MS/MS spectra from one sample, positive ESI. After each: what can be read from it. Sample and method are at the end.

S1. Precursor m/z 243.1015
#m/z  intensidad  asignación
243.1019  100  C15H15O3+ (precursor)
213.0522  9
201.0539  19  C12H9O3+ (C3H6 lost)
190.0567  19
189.0545  82  C11H9O3+ (C4H6 lost)
187.0405  7
175.0360  10
171.0435  10  C11H7O2+ (C4H8O lost)
159.0413  12
131.0479  28  C9H7O+
Identity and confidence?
Ion formula C15H15O3+; adduct and structure open. Class: Coumarins and derivatives. Eluted at 5.6 min.

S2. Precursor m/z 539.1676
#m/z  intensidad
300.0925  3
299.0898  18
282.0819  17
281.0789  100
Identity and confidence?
Ion formula C30H28NaO8+; adduct and structure open. Eluted at 5.7 min.

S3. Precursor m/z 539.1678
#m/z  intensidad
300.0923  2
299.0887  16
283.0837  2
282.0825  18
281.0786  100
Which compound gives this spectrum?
Ion formula C30H28NaO8+; adduct and structure open. Eluted at 5.7 min.

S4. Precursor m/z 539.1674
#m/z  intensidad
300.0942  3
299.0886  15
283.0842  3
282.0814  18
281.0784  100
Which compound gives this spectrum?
Ion formula C30H28NaO8+; adduct and structure open. Eluted at 5.8 min.

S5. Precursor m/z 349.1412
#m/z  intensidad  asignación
349.1412  52  C20H22NaO4+ (precursor)
330.1413  7
329.1381  28
246.0839  21
245.0807  100  C14H13O4+
228.0728  14
227.0696  62  C14H11O3+
217.0857  7  C13H13O3+
175.0371  22
85.0631  11
Which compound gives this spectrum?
Ion C20H22NaO4+, likely [M+Na]+ of C20H22O4; structure open. This ion alone may not settle the call. Eluted at 5.8 min.

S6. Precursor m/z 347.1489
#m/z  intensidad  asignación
347.1502  4  C19H23O6+ (precursor)
330.1426  7
329.1391  36  C19H21O5+ (H2O lost)
246.0832  12
245.0808  100  C14H13O4+
228.0736  5
227.0705  41  C14H11O3+
199.0746  4
175.0381  19  C10H7O3+
85.0642  10  C5H9O+
Best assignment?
Ion C19H23O6+, likely [M+H]+ of C19H22O6; structure open. Class: Coumarins and derivatives. Eluted at 5.8 min.
Chance of each structure for C19H22O6 [M+H]+: CC(C)CC(=O)OC1C(O)c2c(ccc3ccc(=O)oc23)OC1(C)C: 0.47 | CCC(C)C(=O)OC1C(O)c2c(ccc3ccc(=O)oc23)OC1(C)C: 0.08 | CC(C)CC(=O)OC1c2c(ccc3ccc(=O)oc23)OC(C)(C)C1O: 0.03 | none of these: 0.42

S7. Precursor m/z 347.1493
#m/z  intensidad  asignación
330.1389  7
329.1398  30
246.0852  11
245.0807  100  C14H13O4+
227.0695  43  C14H11O3+
217.0865  5
203.0694  4
187.0403  4
175.0377  17  C10H7O3+
85.0647  8  C5H9O+
Best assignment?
Ion C19H23O6+, likely [M+H]+ of C19H22O6; structure open. Class: Coumarins and derivatives. Eluted at 5.9 min.
Chance of each structure for C19H22O6 [M+H]+: CC(C)CC(=O)OC1C(O)c2c(ccc3ccc(=O)oc23)OC1(C)C: 0.47 | CCC(C)C(=O)OC1C(O)c2c(ccc3ccc(=O)oc23)OC1(C)C: 0.08 | CC(C)CC(=O)OC1c2c(ccc3ccc(=O)oc23)OC(C)(C)C1O: 0.03 | none of these: 0.42

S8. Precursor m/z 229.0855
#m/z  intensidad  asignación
229.0856  100  C14H13O3+ (precursor)
214.0610  4  C13H10O3+•
213.0538  3  C13H9O3+ (CH4 lost)
201.0529  2  C12H9O3+ (C2H4 lost)
187.0748  2  C12H11O2+ (C2H2O lost)
187.0381  4  C11H7O3+ (C3H6 lost)
175.0388  10  C10H7O3+ (C4H6 lost)
159.0425  3  C10H7O2+ (C4H6O lost)
147.0421  1
131.0485  2  C9H7O+ (C5H6O2 lost)
What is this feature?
Ion formula C14H13O3+; adduct and structure open. Eluted at 5.9 min.

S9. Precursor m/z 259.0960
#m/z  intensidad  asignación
259.0959  100  C15H15O4+ (precursor)
244.0729  3
230.0519  3
229.0489  34  C13H9O4+ (C2H6 lost)
227.0695  10  C14H11O3+ (CH4O lost)
217.0499  5  C12H9O4+ (C3H6 lost)
213.0528  4  C13H9O3+ (C2H6O lost)
205.0477  6  C11H9O4+ (C4H6 lost)
201.0548  8  C12H9O3+ (C3H6O lost)
189.0543  5  C11H9O3+ (C4H6O lost)
Identity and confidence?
Ion formula C15H15O4+; adduct and structure open. Eluted at 5.9 min.

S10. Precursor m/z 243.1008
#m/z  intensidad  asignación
243.1015  100  C15H15O3+ (precursor)
201.0560  21
190.0568  8
189.0551  66  C11H9O3+ (C4H6 lost)
187.0379  17  C11H7O3+ (C4H8 lost)
175.0384  9  C10H7O3+ (C5H8 lost)
173.0582  7  C11H9O2+ (C4H6O lost)
159.0442  14  C10H7O2+ (C5H8O lost)
132.0522  8
131.0491  36  C9H7O+
Annotation?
Ion formula C15H15O3+; adduct and structure open. Class: Coumarins and derivatives. Eluted at 5.9 min.

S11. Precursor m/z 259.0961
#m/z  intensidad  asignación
259.0963  100  C15H15O4+ (precursor)
244.0723  4  C14H12O4+•
243.0620  4
229.0491  34  C13H9O4+ (C2H6 lost)
227.0686  13  C14H11O3+ (CH4O lost)
217.0486  5  C12H9O4+ (C3H6 lost)
213.0531  3  C13H9O3+ (C2H6O lost)
205.0487  8  C11H9O4+ (C4H6 lost)
201.0548  7  C12H9O3+ (C3H6O lost)
189.0518  7
Annotation?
Ion formula C15H15O4+; adduct and structure open. Eluted at 6.0 min.

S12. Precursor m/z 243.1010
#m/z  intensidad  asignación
243.1019  100  C15H15O3+ (precursor)
201.0545  18  C12H9O3+ (C3H6 lost)
190.0577  5
189.0544  52  C11H9O3+ (C4H6 lost)
187.0380  13  C11H7O3+ (C4H8 lost)
185.0574  6
175.0394  10  C10H7O3+ (C5H8 lost)
173.0580  11  C11H9O2+ (C4H6O lost)
159.0425  9  C10H7O2+ (C5H8O lost)
131.0484  31  C9H7O+
Which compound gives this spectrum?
Ion formula C15H15O3+; adduct and structure open. Class: Coumarins and derivatives. Eluted at 6.0 min.

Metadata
Source: Citrus sinensis
MS platform: maXis 4G
Preparation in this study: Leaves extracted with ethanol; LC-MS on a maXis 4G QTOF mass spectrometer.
Material: leaf
Extract: ethanol
Method: maXis 4G LC-MS
Dataset: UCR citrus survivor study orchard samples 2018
